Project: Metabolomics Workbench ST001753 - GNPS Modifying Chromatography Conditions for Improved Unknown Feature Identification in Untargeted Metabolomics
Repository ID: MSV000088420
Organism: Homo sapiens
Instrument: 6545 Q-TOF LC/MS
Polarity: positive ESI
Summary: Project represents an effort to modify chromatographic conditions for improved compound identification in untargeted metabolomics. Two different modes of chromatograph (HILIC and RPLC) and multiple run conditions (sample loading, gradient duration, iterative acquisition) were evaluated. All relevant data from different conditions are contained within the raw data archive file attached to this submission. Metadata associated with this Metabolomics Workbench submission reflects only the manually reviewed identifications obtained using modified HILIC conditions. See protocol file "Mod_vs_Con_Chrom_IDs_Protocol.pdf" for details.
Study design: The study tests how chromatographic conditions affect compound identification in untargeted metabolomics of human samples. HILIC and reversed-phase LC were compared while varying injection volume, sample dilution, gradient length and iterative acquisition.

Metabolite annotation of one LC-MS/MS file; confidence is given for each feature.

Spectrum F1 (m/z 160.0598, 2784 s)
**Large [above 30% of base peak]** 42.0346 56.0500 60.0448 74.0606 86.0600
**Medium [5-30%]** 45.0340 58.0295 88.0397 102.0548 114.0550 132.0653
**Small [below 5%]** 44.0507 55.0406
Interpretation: The ion is C6H10NO4+. Likely class: Carboxylic acids and derivatives.
Peaks:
  42.0346 = C2H4N+
  45.0340 = C2H5O+
  56.0500 = C3H6N+
  58.0295 = C2H4NO+
  60.0448 = C2H6NO+
  74.0606 = C3H8NO+ (C3H2O3 lost)
  86.0600 = C4H8NO+ (C2H2O3 lost)
  88.0397 = C3H6NO2+ (C3H4O2 lost)
  102.0548 = C4H8NO2+ (C2H2O2 lost)
  114.0550 = C5H8NO2+ (CH2O2 lost)
  132.0653 = C5H10NO3+ (CO lost)

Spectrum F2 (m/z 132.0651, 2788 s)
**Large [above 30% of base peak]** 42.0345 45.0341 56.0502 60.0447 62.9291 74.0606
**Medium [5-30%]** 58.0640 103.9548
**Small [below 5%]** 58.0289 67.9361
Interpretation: The ion is C5H10NO3+. Possibly an in-source product of F1.
Peaks:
  42.0345 = C2H4N+ (C3H6O3 lost)
  45.0341 = C2H5O+ (C3H5NO2 lost)
  56.0502 = C3H6N+ (C2H4O3 lost)
  58.0640 = C3H8N+ (C2H2O3 lost)
  60.0447 = C2H6NO+ (C3H4O2 lost)
  74.0606 = C3H8NO+ (C2H2O2 lost)

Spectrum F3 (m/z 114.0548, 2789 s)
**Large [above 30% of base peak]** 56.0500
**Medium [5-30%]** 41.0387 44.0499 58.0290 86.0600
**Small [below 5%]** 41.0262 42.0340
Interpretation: The ion is C5H8NO2+. May be an in-source fragment.
Peaks:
  41.0387 = C3H5+ (C2H3NO2 lost)
  42.0340 = C2H4N+ (C3H4O2 lost)
  44.0499 = C2H6N+ (C3H2O2 lost)
  56.0500 = C3H6N+ (C2H2O2 lost)
  58.0290 = C2H4NO+ (C3H4O lost)
  86.0600 = C4H8NO+ (CO lost)

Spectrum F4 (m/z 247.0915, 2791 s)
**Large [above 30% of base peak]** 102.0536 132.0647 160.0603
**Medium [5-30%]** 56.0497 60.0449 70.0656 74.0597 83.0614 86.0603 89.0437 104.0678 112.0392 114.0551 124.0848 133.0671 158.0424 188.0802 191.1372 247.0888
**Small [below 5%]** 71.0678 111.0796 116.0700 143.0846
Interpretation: The ion is C9H15N2O6+. Likely class: Carboxylic acids and derivatives.
Ranked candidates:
  O=C(O)CN(CO)CCN(CC(=O)O)CC(=O)O as [M+H-H2O]+ (17%)
  C=[N+](CCN(CC(=O)O)CC(=O)O)CC(=O)O as [M]+ (6%)
  something else (77%)
Peaks:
  56.0497 = C3H6N+
  60.0449 = C2H6NO+
  70.0656 = C4H8N+
  74.0597 = C3H8NO+
  86.0603 = C4H8NO+
  111.0796 = C7H11O+
  112.0392 = C5H6NO2+
  114.0551 = C5H8NO2+
  132.0647 = C5H10NO3+
  160.0603 = C6H10NO4+ (C3H5NO2 lost)

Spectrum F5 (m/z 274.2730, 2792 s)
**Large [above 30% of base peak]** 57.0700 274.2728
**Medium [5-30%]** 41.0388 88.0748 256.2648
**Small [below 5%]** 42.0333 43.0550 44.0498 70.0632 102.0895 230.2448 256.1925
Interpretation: The ion is C16H36NO2+.
Peaks:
  41.0388 = C3H5+
  43.0550 = C3H7+
  57.0700 = C4H9+
  274.2728 = precursor

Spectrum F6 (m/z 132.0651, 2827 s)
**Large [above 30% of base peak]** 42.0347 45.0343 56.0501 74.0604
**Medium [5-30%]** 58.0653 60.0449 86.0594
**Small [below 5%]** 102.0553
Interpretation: The ion is C5H10NO3+.
Peaks:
  42.0347 = C2H4N+ (C3H6O3 lost)
  45.0343 = C2H5O+ (C3H5NO2 lost)
  56.0501 = C3H6N+ (C2H4O3 lost)
  58.0653 = C3H8N+ (C2H2O3 lost)
  60.0449 = C2H6NO+ (C3H4O2 lost)
  74.0604 = C3H8NO+ (C2H2O2 lost)
  86.0594 = C4H8NO+ (CH2O2 lost)
  102.0553 = C4H8NO2+ (CH2O lost)

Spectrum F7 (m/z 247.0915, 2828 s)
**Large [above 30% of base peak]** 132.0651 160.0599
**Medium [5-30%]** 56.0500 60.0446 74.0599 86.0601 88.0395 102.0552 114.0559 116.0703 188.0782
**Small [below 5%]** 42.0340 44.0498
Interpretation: The ion is C9H15N2O6+. Likely class: Carboxylic acids and derivatives.
Ranked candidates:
  O=C(O)CN(CO)CCN(CC(=O)O)CC(=O)O as [M+H-H2O]+ (17%)
  C=[N+](CCN(CC(=O)O)CC(=O)O)CC(=O)O as [M]+ (6%)
  something else (77%)
Peaks:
  56.0500 = C3H6N+
  60.0446 = C2H6NO+
  74.0599 = C3H8NO+
  86.0601 = C4H8NO+
  88.0395 = C3H6NO2+
  102.0552 = C4H8NO2+
  116.0703 = C5H10NO2+
  132.0651 = C5H10NO3+
  160.0599 = C6H10NO4+ (C3H5NO2 lost)

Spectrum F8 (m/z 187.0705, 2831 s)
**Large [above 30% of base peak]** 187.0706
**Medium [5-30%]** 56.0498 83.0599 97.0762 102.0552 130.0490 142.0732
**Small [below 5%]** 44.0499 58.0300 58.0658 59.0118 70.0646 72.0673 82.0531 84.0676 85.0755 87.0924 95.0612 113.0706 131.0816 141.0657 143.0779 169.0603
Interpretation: The ion is C7H11N2O4+. Likely class: Carboxylic acids and derivatives.
Peaks:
  44.0499 = C2H6N+
  56.0498 = C3H6N+
  58.0658 = C3H8N+
  70.0646 = C4H8N+
  83.0599 = C4H7N2+
  85.0755 = C4H9N2+
  87.0924 = C4H11N2+ (C3O4 lost)
  97.0762 = C5H9N2+ (C2H2O4 lost)
  102.0552 = C4H8NO2+ (C3H3NO2 lost)
  113.0706 = C5H9N2O+ (C2H2O3 lost)
  130.0490 = C5H8NO3+ (C2H3NO lost)
  131.0816 = C5H11N2O2+ (C2O2 lost)
  141.0657 = C6H9N2O2+ (CH2O2 lost)
  187.0706 = precursor

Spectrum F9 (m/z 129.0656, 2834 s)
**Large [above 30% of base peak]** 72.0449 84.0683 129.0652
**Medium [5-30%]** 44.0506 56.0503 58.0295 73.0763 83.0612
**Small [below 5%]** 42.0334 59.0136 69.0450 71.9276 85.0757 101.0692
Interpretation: Likely formula C5H8N2O2 ([M+H]+, ion C5H9N2O2+). Likely class: Carboxylic acids and derivatives.
Ranked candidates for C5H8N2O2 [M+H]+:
  2-(4,5-dihydroimidazol-1-yl)acetic acid, O=C(O)CN1C=NCC1 (in silico) (12%)
  1,2,3,6-tetrahydropyrazine-5-carboxylic acid, O=C(O)C1=NCCNC1 (5%)
  3-methyl-4,5-dihydroimidazole-4-carboxylic acid, CN1C=NCC1C(=O)O (4%)
  1-methyl-4,5-dihydroimidazole-4-carboxylic acid, CN1C=NC(C(=O)O)C1 (4%)
  something else (75%)
Peaks:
  42.0334 = C2H4N+ (C3H5NO2 lost)
  56.0503 = C3H6N+ (C2H3NO2 lost)
  58.0295 = C2H4NO+ (C3H5NO lost)
  59.0136 = C2H3O2+ (C3H6N2 lost)
  69.0450 = C3H5N2+ (C2H4O2 lost)
  72.0449 = C3H6NO+ (C2H3NO lost)
  73.0763 = C3H9N2+ (C2O2 lost)
  83.0612 = C4H7N2+ (CH2O2 lost)
  85.0757 = C4H9N2+ (CO2 lost)
  129.0652 = precursor

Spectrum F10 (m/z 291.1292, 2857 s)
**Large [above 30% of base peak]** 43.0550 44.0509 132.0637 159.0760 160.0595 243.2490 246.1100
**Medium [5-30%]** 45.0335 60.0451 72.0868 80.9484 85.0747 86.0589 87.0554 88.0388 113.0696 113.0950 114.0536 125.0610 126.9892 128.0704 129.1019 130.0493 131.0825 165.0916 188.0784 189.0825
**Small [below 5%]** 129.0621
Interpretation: Likely formula C10H18N4O6 ([M+H]+, ion C10H19N4O6+). Likely class: Carboxylic acids and derivatives.
Ranked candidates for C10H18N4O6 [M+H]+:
  NC(=O)CN(CCN(CC(=O)O)CC(=O)O)CC(N)=O (31%)
  NC(=O)CN(CCN(CC(N)=O)CC(=O)O)CC(=O)O (15%)
  NC(=O)CN(CCN(CNC=O)CC(=O)O)COC=O (4%)
  something else (50%)
Peaks:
  43.0550 = C3H7+
  45.0335 = C2H5O+
  60.0451 = C2H6NO+
  87.0554 = C3H7N2O+
  88.0388 = C3H6NO2+
  113.0950 = C7H13O+
  128.0704 = C6H10NO2+
  129.1019 = C6H13N2O+
  130.0493 = C5H8NO3+
  159.0760 = C6H11N2O3+
  160.0595 = C6H10NO4+

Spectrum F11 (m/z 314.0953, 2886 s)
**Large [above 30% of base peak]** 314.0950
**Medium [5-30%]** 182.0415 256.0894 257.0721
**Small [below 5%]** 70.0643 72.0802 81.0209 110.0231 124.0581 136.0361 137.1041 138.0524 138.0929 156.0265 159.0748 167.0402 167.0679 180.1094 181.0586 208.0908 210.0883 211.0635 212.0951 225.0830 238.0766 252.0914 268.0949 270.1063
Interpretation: Likely formula C10H17N3O7 ([M+Na]+, ion C10H17N3NaO7+). Likely class: Carboxylic acids and derivatives.
Ranked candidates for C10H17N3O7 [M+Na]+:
  NC(=O)CN(CCN(CC(=O)O)CC(=O)O)CC(=O)O (43%)
  O=C(O)CNC(=O)CNCCN(CC(=O)O)CC(=O)O (in silico) (5%)
  something else (52%)
Peaks:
  70.0643 = C4H8N+
  72.0802 = C4H10N+
  110.0231 = C5H4NO2+
  136.0361 = C5H7NNaO2+
  137.1041 = C6H14N2Na+
  138.0524 = C5H9NNaO2+
  156.0265 = C4H7NNaO4+
  167.0679 = C7H12NaO3+
  180.1094 = C7H15N3NaO+
  181.0586 = C6H10N2NaO3+
  225.0830 = C8H14N2NaO4+ (C2H3NO3 lost)
  256.0894 = C8H15N3NaO5+ (C2H2O2 lost)
  270.1063 = C9H17N3NaO5+ (CO2 lost)
  314.0950 = precursor

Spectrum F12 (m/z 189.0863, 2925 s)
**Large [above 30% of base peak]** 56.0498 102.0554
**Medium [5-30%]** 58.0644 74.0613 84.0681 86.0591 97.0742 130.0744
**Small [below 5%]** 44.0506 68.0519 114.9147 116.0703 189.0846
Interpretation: The ion is C7H13N2O4+. Likely class: Carboxylic acids and derivatives. May be an in-source fragment.
Peaks:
  56.0498 = C3H6N+
  58.0644 = C3H8N+
  86.0591 = C4H8NO+
  102.0554 = C4H8NO2+ (C3H5NO2 lost)
  116.0703 = C5H10NO2+ (C2H3NO2 lost)
  189.0846 = precursor

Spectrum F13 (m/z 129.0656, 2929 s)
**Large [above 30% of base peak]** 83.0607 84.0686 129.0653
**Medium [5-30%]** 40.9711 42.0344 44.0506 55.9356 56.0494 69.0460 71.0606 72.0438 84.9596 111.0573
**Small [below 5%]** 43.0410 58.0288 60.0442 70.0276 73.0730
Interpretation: Likely formula C5H8N2O2 ([M+H]+, ion C5H9N2O2+). Likely class: Carboxylic acids and derivatives.
Ranked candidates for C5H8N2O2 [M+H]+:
  2-(4,5-dihydroimidazol-1-yl)acetic acid, O=C(O)CN1C=NCC1 (in silico) (13%)
  1,2,3,6-tetrahydropyrazine-5-carboxylic acid, O=C(O)C1=NCCNC1 (5%)
  3-methyl-4,5-dihydroimidazole-4-carboxylic acid, CN1C=NCC1C(=O)O (4%)
  1-methyl-4,5-dihydroimidazole-4-carboxylic acid, CN1C=NC(C(=O)O)C1 (4%)
  something else (74%)
Peaks:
  42.0344 = C2H4N+ (C3H5NO2 lost)
  56.0494 = C3H6N+ (C2H3NO2 lost)
  60.0442 = C2H6NO+ (C3H3NO lost)
  70.0276 = C3H4NO+ (C2H5NO lost)
  71.0606 = C3H7N2+ (C2H2O2 lost)
  72.0438 = C3H6NO+ (C2H3NO lost)
  83.0607 = C4H7N2+ (CH2O2 lost)
  129.0653 = precursor

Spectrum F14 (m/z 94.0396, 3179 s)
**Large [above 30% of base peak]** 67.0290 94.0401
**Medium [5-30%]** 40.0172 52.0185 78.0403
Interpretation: Likely formula C4H3N3 ([M+H]+, ion C4H4N3+).
Peaks:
  40.0172 = C2H2N+ (C2H2N2 lost)
  52.0185 = C3H2N+ (CH2N2 lost)
  67.0290 = C3H3N2+ (HCN lost)
  94.0401 = precursor

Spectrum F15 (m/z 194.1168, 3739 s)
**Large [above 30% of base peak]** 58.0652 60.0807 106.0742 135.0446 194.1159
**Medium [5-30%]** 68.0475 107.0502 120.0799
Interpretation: Likely formula C11H15NO2 ([M+H]+, ion C11H16NO2+).
Ranked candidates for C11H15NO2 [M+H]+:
  Butyl 4-aminobenzoate, CCCCOC(=O)c1ccc(N)cc1 (30%)
  something else (70%)
Peaks:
  58.0652 = C3H8N+
  60.0807 = C3H10N+
  120.0799 = C8H10N+ (C3H6O2 lost)
  135.0446 = C8H7O2+ (C3H9N lost)
  194.1159 = precursor

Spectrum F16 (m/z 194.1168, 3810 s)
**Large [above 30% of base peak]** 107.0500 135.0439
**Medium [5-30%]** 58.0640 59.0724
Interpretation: The ion is C11H16NO2+.
Peaks:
  135.0439 = C8H7O2+ (C3H9N lost)

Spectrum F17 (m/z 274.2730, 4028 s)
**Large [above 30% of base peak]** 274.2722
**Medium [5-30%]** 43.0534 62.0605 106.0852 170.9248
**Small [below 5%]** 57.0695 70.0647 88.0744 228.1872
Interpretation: Likely formula C16H35NO2 ([M+H]+, ion C16H36NO2+).
Ranked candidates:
  Lauryldiethanolamine, CCCCCCCCCCCCN(CCO)CCO as [M+H]+ (47%)
  Palmitic acid, CCCCCCCCCCCCCCCC(=O)O as [M+NH4]+ (6%)
  something else (47%)
Peaks:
  43.0534 = C3H7+
  57.0695 = C4H9+
  62.0605 = C2H8NO+
  70.0647 = C4H8N+
  106.0852 = C4H12NO2+
  274.2722 = precursor

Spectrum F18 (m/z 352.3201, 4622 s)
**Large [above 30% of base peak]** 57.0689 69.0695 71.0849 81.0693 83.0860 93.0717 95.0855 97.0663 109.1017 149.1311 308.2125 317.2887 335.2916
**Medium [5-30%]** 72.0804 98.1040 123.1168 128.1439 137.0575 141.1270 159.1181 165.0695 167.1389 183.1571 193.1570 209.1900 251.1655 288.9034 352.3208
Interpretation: The ion is C22H42NO2+.
Peaks:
  57.0689 = C4H9+
  69.0695 = C5H9+
  71.0849 = C5H11+
  72.0804 = C4H10N+
  81.0693 = C6H9+
  83.0860 = C6H11+
  95.0855 = C7H11+
  109.1017 = C8H13+
  123.1168 = C9H15+
  128.1439 = C8H18N+
  141.1270 = C9H17O+
  209.1900 = C14H25O+
  352.3208 = precursor

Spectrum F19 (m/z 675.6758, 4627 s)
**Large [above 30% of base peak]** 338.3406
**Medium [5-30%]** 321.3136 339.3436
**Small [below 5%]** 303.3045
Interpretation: The ion is C44H87N2O2+. Likely class: Fatty Acyls.
Peaks:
  321.3136 = C22H41O+
  338.3406 = C22H44NO+

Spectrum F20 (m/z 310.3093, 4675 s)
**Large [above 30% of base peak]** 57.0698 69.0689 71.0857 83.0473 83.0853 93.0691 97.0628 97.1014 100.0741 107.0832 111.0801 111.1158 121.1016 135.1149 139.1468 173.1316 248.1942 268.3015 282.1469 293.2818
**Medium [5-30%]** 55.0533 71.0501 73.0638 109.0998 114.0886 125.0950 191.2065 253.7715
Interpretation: The ion is C20H40NO+.
Peaks:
  55.0533 = C4H7+
  57.0698 = C4H9+
  69.0689 = C5H9+
  71.0857 = C5H11+
  73.0638 = C4H9O+
  83.0853 = C6H11+
  93.0691 = C7H9+
  97.1014 = C7H13+
  111.0801 = C7H11O+
  111.1158 = C8H15+
  121.1016 = C9H13+
  125.0950 = C8H13O+
  293.2818 = C20H37O+ (NH3 lost)

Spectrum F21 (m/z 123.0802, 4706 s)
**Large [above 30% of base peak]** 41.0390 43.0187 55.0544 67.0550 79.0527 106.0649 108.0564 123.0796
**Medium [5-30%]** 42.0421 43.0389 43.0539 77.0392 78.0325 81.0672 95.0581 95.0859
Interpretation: The ion is C8H11O+.
Peaks:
  41.0390 = C3H5+ (C5H6O lost)
  43.0187 = C2H3O+ (C6H8 lost)
  43.0539 = C3H7+ (C5H4O lost)
  55.0544 = C4H7+ (C4H4O lost)
  67.0550 = C5H7+ (C3H4O lost)
  77.0392 = C6H5+ (C2H6O lost)
  95.0859 = C7H11+ (CO lost)
  108.0564 = C7H8O+•
  123.0796 = precursor

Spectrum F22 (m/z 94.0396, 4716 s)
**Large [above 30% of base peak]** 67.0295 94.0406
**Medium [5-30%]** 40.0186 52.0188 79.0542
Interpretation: Likely formula C4H3N3 ([M+H]+, ion C4H4N3+).
Peaks:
  40.0186 = C2H2N+ (C2H2N2 lost)
  52.0188 = C3H2N+ (CH2N2 lost)
  67.0295 = C3H3N2+ (HCN lost)
  94.0406 = precursor
